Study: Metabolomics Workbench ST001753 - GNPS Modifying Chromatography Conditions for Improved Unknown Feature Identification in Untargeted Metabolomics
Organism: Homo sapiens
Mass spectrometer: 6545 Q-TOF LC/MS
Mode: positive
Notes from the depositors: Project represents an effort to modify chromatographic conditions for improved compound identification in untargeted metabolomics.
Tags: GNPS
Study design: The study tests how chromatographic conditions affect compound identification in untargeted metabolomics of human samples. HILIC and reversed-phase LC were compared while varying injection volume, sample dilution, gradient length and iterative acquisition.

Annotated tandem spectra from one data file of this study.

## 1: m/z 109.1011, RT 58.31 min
41.0393[58] C3H5+ loss of C5H8
43.0547[28] C3H7+ loss of C5H6
53.0386[10] C4H5+ loss of C4H8
55.0544[57] C4H7+ loss of C4H6
65.0382[19] C5H5+ loss of C3H8
66.0460[6]
67.0548[100] C5H7+ loss of C3H6
69.0705[13] C5H9+ loss of C3H4
77.0386[11]
79.0542[49] C6H7+ loss of C2H6
81.0704[23] C6H9+ loss of C2H4
91.0542[10]
92.0488[5]
94.0767[9]
ID: Composition C8H13+; not identified further.

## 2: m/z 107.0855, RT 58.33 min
41.0395[9] C3H5+ loss of C5H6
55.0552[5] C4H7+ loss of C4H4
62.9816[7]
63.0228[6] C5H3+ loss of C3H8
65.0391[53] C5H5+ loss of C3H6
77.0394[15] C6H5+ loss of C2H6
79.0539[11] C6H7+ loss of C2H4
91.0542[100] C7H7+ loss of CH4
92.0605[5]
105.0694[19]
ID: Composition C8H11+; not identified further. May be an in-source fragment.

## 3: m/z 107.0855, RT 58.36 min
41.0390[14] C3H5+ loss of C5H6
55.0549[5] C4H7+ loss of C4H4
65.0389[76] C5H5+ loss of C3H6
77.0389[26] C6H5+ loss of C2H6
79.0543[17] C6H7+ loss of C2H4
91.0541[100] C7H7+ loss of CH4
92.0558[4]
105.0698[14]
ID: Composition C8H11+; not identified further. May be an in-source fragment.

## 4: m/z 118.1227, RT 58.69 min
44.0502[81] C2H6N+ loss of C4H10O
45.0341[33] C2H5O+ loss of C4H11N
46.0660[12] C2H8N+ loss of C4H8O
58.0659[100] C3H8N+ loss of C3H8O
59.0734[72]
72.0812[54] C4H10N+ loss of C2H6O
72.9365[9]
74.0968[17] C4H12N+ loss of C2H4O
100.1121[31] C6H14N+ loss of H2O
118.1216[14] precursor
ID: Formula C6H15NO, ion [M+H]+. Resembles N,N-Diethylethanolamine (C(C)N(CC)CCO) but not peak for peak; possibly an isomer.

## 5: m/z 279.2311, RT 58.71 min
43.0543[50] C3H7+
55.0542[23] C4H7+
57.0715[17]
67.0540[54] C5H7+
69.0694[25] C5H9+
71.0854[13] C5H11+
81.0702[85] C6H9+
83.0866[20] C6H11+
85.0637[14] C5H9O+
93.0703[15] C7H9+
95.0857[100] C7H11+
99.0814[17] C6H11O+
107.0846[39] C8H11+
279.2272[23]
ID: Composition C18H31O2+; not identified further.

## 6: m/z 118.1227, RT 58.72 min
42.0338[4]
44.0501[80] C2H6N+ loss of C4H10O
45.0342[46] C2H5O+ loss of C4H11N
46.0656[8] C2H8N+ loss of C4H8O
55.9347[6]
58.0655[100] C3H8N+ loss of C3H8O
59.0732[68]
70.0646[4] C4H8N+ loss of C2H8O
72.0807[63] C4H10N+ loss of C2H6O
72.9358[5]
74.0966[15] C4H12N+ loss of C2H4O
100.1119[29] C6H14N+ loss of H2O
118.1217[16] precursor
ID: Formula C6H15NO, ion [M+H]+. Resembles N,N-Diethylethanolamine (CCN(CC)CCO) but not peak for peak; possibly an isomer.

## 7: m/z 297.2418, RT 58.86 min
45.0341[100] C2H5O+
57.0705[29] C4H9+
69.0707[26] C5H9+
81.0696[36] C6H9+
83.0857[34] C6H11+
93.0701[26] C7H9+
95.0856[30] C7H11+
107.0857[40] C8H11+
109.1008[22] C8H13+
121.1006[27] C9H13+
135.1162[81] C10H15+
141.0918[15] C8H13O2+
153.1264[28] C10H17O+
209.1866[16]
ID: Composition C18H33O3+; not identified further.

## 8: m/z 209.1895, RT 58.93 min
43.0185[98] C2H3O+
43.0550[53] C3H7+
55.0544[40] C4H7+
57.0705[85] C4H9+
59.0492[37] C3H7O+
69.0698[31] C5H9+
83.0855[38] C6H11+
95.0858[100] C7H11+
97.0650[37] C6H9O+
107.0853[56] C8H11+
109.1013[48] C8H13+
125.0956[61] C8H13O+ loss of C6H12
135.1167[51] C10H15+ loss of C4H10O
153.1262[46] C10H17O+ loss of C4H8
ID: Composition C14H25O+; not identified further.

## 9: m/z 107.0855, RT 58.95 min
45.0337[6]
65.0389[64] C5H5+ loss of C3H6
67.0539[6] C5H7+ loss of C3H4
77.0387[21] C6H5+ loss of C2H6
79.0544[21] C6H7+ loss of C2H4
91.0544[100] C7H7+ loss of CH4
105.0703[16]
107.0852[6] precursor
ID: Composition C8H11+; not identified further.

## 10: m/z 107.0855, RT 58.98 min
41.0382[6] C3H5+ loss of C5H6
45.0336[5]
51.0232[5] C4H3+ loss of C4H8
65.0391[52] C5H5+ loss of C3H6
77.0388[11] C6H5+ loss of C2H6
79.0537[14] C6H7+ loss of C2H4
91.0541[100] C7H7+ loss of CH4
105.0699[8]
ID: Composition C8H11+; not identified further.

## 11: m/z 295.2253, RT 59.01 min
43.0548[58] C3H7+
55.0550[24] C4H7+
57.0336[46] C3H5O+
67.0545[28] C5H7+
69.0700[32] C5H9+
79.0536[27] C6H7+
81.0697[72] C6H9+
83.0856[23] C6H11+
93.0688[41] C7H9+
95.0857[100] C7H11+
107.0861[40] C8H11+
113.0970[24] C7H13O+
121.1017[34] C9H13+
135.1148[24]
ID: Ion C18H31O3+, likely [M+H]+ of C18H30O3; structure open.

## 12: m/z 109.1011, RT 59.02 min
41.0398[36] C3H5+ loss of C5H8
43.0547[24] C3H7+ loss of C5H6
46.9879[11]
51.0227[5] C4H3+ loss of C4H10
53.0383[13] C4H5+ loss of C4H8
55.0543[58] C4H7+ loss of C4H6
62.9834[6]
65.0381[37] C5H5+ loss of C3H8
67.0547[100] C5H7+ loss of C3H6
68.0521[9]
79.0542[70] C6H7+ loss of C2H6
80.0606[6]
81.0701[18] C6H9+ loss of C2H4
82.0262[9]
ID: Composition C8H13+; not identified further.

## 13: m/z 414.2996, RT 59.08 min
46.0656[25] C2H8N+
76.0394[30] C2H6NO2+
95.0851[19] C7H11+
100.1122[100] C6H14N+
119.0865[48] C9H11+
147.1131[18]
158.0819[19] C7H12NO3+
185.1292[18]
201.1634[30] C15H21+
203.1423[23] C14H19O+
215.1783[43] C16H23+
321.2553[25] C24H33+ loss of C2H7NO3
339.2678[57] C24H35O+ loss of C2H5NO2
414.3003[95] precursor
ID: Composition C26H40NO3+; not identified further. May be an in-source fragment.

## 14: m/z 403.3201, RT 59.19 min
95.0857[10] C7H11+
121.1020[9] C9H13+
129.0902[14] C7H13O2+
145.0997[11] C11H13+
159.1165[9] C12H15+
161.1304[8]
213.1603[10]
215.1776[8] C16H23+
253.1939[15]
323.2701[9] C24H35+ loss of C2H8O3
349.2861[14] C26H37+ loss of 3 H2O
367.2991[19] C26H39O+ loss of 2 H2O
385.3082[100] C26H41O2+ loss of H2O
386.3095[9]
ID: Composition C26H43O3+; not identified further. Class: Steroids and steroid derivatives.

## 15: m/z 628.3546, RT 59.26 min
57.0711[7]
69.0700[4] C5H9+
71.0854[7] C5H11+
83.0855[9] C6H11+
85.1013[4] C6H13+
97.1008[16] C7H13+
111.1163[9] C8H15+
125.1326[8] C9H17+
141.0169[10] C6H5O4+
159.0273[6] C6H7O5+
241.2501[24]
259.2613[100] C16H35O2+
260.2651[6]
417.2831[14] C22H41O7+
ID: Ion C28H54NO14+, likely [M+NH4]+ of C28H50O14; structure open.

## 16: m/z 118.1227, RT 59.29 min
44.0502[88] C2H6N+ loss of C4H10O
45.0344[54] C2H5O+ loss of C4H11N
58.0657[100] C3H8N+ loss of C3H8O
59.0734[99]
71.9297[4]
72.0811[66] C4H10N+ loss of C2H6O
72.9372[8]
74.0967[29] C4H12N+ loss of C2H4O
76.9319[4]
91.0541[4]
100.1122[22] C6H14N+ loss of H2O
118.1214[20] precursor
ID: Formula C6H15NO, ion [M+H]+. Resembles N,N-Diethylethanolamine (CCN(CC)CCO) but not peak for peak; possibly an isomer.

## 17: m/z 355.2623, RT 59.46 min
81.0699[45] C6H9+
93.0703[12] C7H9+
105.0703[18] C8H9+
107.0847[13] C8H11+
109.1008[14] C8H13+
131.0856[11] C10H11+
133.1002[14] C10H13+
135.1166[13] C10H15+
147.1165[12] C11H15+
159.1145[16]
161.1317[11] C12H17+
187.1464[11] C14H19+
213.1640[11] C16H21+
355.2614[100] precursor
ID: Composition C24H35O2+; not identified further.
Candidates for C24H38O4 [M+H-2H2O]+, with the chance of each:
- Apocholic acid, CC(CCC(=O)O)C1CCC2=C3CCC4CC(O)CCC4(C)C3CC(O)C21C (0.08)
- 3beta,7alpha-Dihydroxychol-4-en-24-oic Acid, CC(CCC(=O)O)C1CCC2C3C(O)CC4=CC(O)CCC4(C)C3CCC12C (0.06)
- CC(CCC(=O)O)C1CCC2C3C4OC4C4CC(O)CCC4(C)C3CCC12C (0.04)
- 3beta,6beta-Dihydroxychol-4-en-24-oic Acid, CC(CCC(=O)O)C1CCC2C3CC(O)C4=CC(O)CCC4(C)C3CCC12C (0.04)
- not listed (0.78)

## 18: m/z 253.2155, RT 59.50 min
43.0183[22] C2H3O+
43.0551[31] C3H7+
57.0704[36] C4H9+
69.0705[52] C5H9+
83.0859[49] C6H11+
93.0701[34] C7H9+
95.0853[44] C7H11+
107.0861[46] C8H11+
121.1020[31] C9H13+
125.0962[37] C8H13O+
127.0758[24] C7H11O2+
135.1164[100] C10H15+
141.0912[53] C8H13O2+
209.1891[25] C14H25O+ loss of C2H4O
ID: Ion C16H29O2+, likely [M+H]+ of C16H28O2; structure open.

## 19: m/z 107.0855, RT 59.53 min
41.0390[7] C3H5+ loss of C5H6
45.0341[10]
51.0233[4] C4H3+ loss of C4H8
65.0391[38] C5H5+ loss of C3H6
77.0390[17] C6H5+ loss of C2H6
79.0544[14] C6H7+ loss of C2H4
91.0540[100] C7H7+ loss of CH4
92.0617[4]
105.0705[18]
ID: Composition C8H11+; not identified further.

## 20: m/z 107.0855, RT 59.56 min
41.0388[6] C3H5+ loss of C5H6
45.0336[8]
55.0539[5] C4H7+ loss of C4H4
65.0391[60] C5H5+ loss of C3H6
77.0383[13] C6H5+ loss of C2H6
79.0536[9] C6H7+ loss of C2H4
91.0542[100] C7H7+ loss of CH4
92.0612[9]
105.0701[17]
ID: Composition C8H11+; not identified further. May be an in-source fragment of 18.

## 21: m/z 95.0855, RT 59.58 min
41.0388[29] C3H5+ loss of C4H6
44.9918[7]
46.9873[8]
53.0395[20] C4H5+ loss of C3H6
55.0548[100] C4H7+ loss of C3H4
62.9824[24]
65.0391[21] C5H5+ loss of C2H6
66.9259[4]
67.0545[49] C5H7+ loss of C2H4
76.9977[5]
77.0393[17]
80.0605[5]
93.0689[8]
95.0853[18] precursor
ID: Composition C7H11+; not identified further.

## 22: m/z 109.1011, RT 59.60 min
41.0397[29] C3H5+ loss of C5H8
53.0393[15] C4H5+ loss of C4H8
54.9376[5]
55.0182[5]
55.0545[65] C4H7+ loss of C4H6
65.0387[10] C5H5+ loss of C3H8
67.0545[100] C5H7+ loss of C3H6
69.0691[8] C5H9+ loss of C3H4
76.9992[7]
77.0375[20]
79.0547[31] C6H7+ loss of C2H6
80.9417[9]
81.0701[33] C6H9+ loss of C2H4
109.1021[17] precursor
ID: Composition C8H13+; not identified further. May be an in-source fragment.

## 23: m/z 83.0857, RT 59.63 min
41.0391[68] C3H5+ loss of C3H6
42.0337[25]
43.0170[6]
53.0406[10]
53.9392[27]
55.0548[100] C4H7+ loss of C2H4
56.0485[9]
ID: Composition C6H11+; not identified further.

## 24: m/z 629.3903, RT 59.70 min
115.0749[4] C6H11O2+
143.1069[6] C8H15O2+
253.1953[9] C19H25+
363.3044[9]
381.3138[37]
382.3168[4]
399.3242[100] C27H43O2+
400.3273[8]
417.3337[23] C27H45O3+
435.3437[10] C27H47O4+
453.3535[4] C27H49O5+
529.2065[5]
ID: Ion C33H57O11+, likely [M+H]+ of C33H56O11; structure open.

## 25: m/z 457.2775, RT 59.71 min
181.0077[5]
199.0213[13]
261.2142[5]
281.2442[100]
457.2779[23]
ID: Unknown.

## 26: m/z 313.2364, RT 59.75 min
43.0546[13]
57.0699[14] C4H9+
69.0698[18] C5H9+
71.0858[30] C5H11+
91.0542[22] C7H7+
93.0695[23] C7H9+
95.0851[20] C7H11+
99.0806[18] C6H11O+
105.0700[19] C8H9+
121.1007[17] C9H13+
151.1124[21] C10H15O+
161.1331[12] C12H17+
277.2142[100] C18H29O2+ loss of 2 H2O
295.2247[97] C18H31O3+ loss of H2O
ID: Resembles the [M+H-H2O]+ spectrum of FA 18:2;O3 (m/z 311.2217); the precursor differs by +H2. That gives C18H33O4+. Treat the relationship as a lead only.

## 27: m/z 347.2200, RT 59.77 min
69.0696[18] C5H9+
133.1006[14] C10H13+
159.1155[11] C12H15+
165.0905[100] C10H13O2+
175.1104[12] C12H15O+
177.0902[14] C11H13O2+
177.1246[15]
203.1050[61] C13H15O2+
203.1399[13]
205.1202[37]
217.1218[13] C14H17O2+
231.1355[27]
311.1996[17] C21H27O2+ loss of 2 H2O
329.2089[45] C21H29O3+ loss of H2O
ID: Ion C21H31O4+, likely [M+H]+ of C21H30O4; structure open.
Candidates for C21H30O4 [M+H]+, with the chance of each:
- Cc1c(C)c2c(c(C)c1O)C=CC(C)(CCCC(C)CCC(=O)O)O2 (in silico) (0.13)
- not listed (0.87)

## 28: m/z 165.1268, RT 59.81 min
41.0391[27] C3H5+
43.0178[31] C2H3O+
57.0703[29] C4H9+
67.0543[23] C5H7+ loss of C6H10O
77.0388[9] C6H5+ loss of C5H12O
79.0560[11]
81.0691[11] C6H9+ loss of C5H8O
85.0645[7] C5H9O+ loss of C6H8
93.0697[17] C7H9+ loss of C4H8O
95.0491[63] C6H7O+ loss of C5H10
105.0692[13] C8H9+ loss of C3H8O
108.0560[8]
109.0648[100] C7H9O+ loss of C4H8
165.1264[31] precursor
ID: Composition C11H17O+; not identified further.

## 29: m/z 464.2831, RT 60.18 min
95.0862[8] C7H11+
126.0224[32] C2H8NO3S+
135.1176[11] C10H15+
147.1151[7]
208.0606[7] C10H10NO4+
215.1787[8] C16H23+
222.0789[8] C8H16NO4S+
229.1583[7] C16H21O+
274.1082[6]
321.2558[8] C24H33+
339.2673[34] C24H35O+
368.1906[7] C19H30NO4S+ loss of C7H12
382.2031[19] C20H32NO4S+ loss of C6H10
464.2802[100] precursor
ID: Taurodeoxycholic acid, CC(CCC(=O)NCCS(=O)(=O)O)C1CCC2C3CCC4CC(O)CCC4(C)C3CC(O)C12C or a close isomer (C26H45NO6S, [M+H-2H2O]+).
Candidates, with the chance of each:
- Taurodeoxycholic acid, CC(CCC(=O)NCCS(=O)(=O)O)C1CCC2C3CCC4CC(O)CCC4(C)C3CC(O)C12C as [M+H-2H2O]+ (0.48)
- CC(CCC(=O)NCCS(=O)(=O)O)C1CCC2C3CC=C4CC(O)CCC4(C)C3CCC12C as [M+H-H2O]+ (0.20)
- CC(CCC(=O)NCCS(=O)(=O)O)C1CCC2C1C(C)CC1C2C(O)CC2CC(O)CCC21C as [M+H-2H2O]+ (0.04)
- not listed (0.28)

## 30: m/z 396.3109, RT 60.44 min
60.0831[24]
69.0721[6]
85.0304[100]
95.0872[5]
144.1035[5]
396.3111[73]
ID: Unknown.

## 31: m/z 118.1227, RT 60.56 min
44.0503[94] C2H6N+ loss of C4H10O
45.0342[33] C2H5O+ loss of C4H11N
46.0661[8] C2H8N+ loss of C4H8O
55.9346[5]
58.0657[100] C3H8N+ loss of C3H8O
59.0734[96]
70.0658[4] C4H8N+ loss of C2H8O
71.9301[7]
72.0812[57] C4H10N+ loss of C2H6O
72.9375[15]
74.0970[16] C4H12N+ loss of C2H4O
76.9324[7]
100.1120[30] C6H14N+ loss of H2O
118.1216[18] precursor
ID: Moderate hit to N,N-Diethylethanolamine, CCN(CC)CCO; C6H15NO as [M+H]+. The formula is firmer than the structure.

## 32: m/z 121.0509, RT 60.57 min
52.0187[4] C3H2N+ loss of C2H3N3
64.9779[4]
65.0388[10]
67.0292[17] C3H3N2+ loss of C2H2N2
77.0387[6]
94.0400[66] C4H4N3+ loss of HCN
121.0506[100] precursor
ID: [M+H]+ of C5H4N4. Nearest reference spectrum Purine, c1ncc2nc[nH]c2n1; the fit is partial, so an isomer is as likely.

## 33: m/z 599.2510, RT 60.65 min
297.1227[12] C17H17N2O3+
313.1168[14] C17H17N2O4+
581.2365[51] C33H33N4O6+ loss of H2O
582.2397[9]
599.2485[100] precursor
ID: Ion C33H35N4O7+, likely [M+H]+ of C33H34N4O7; structure open. Class: Tetrapyrroles and derivatives.
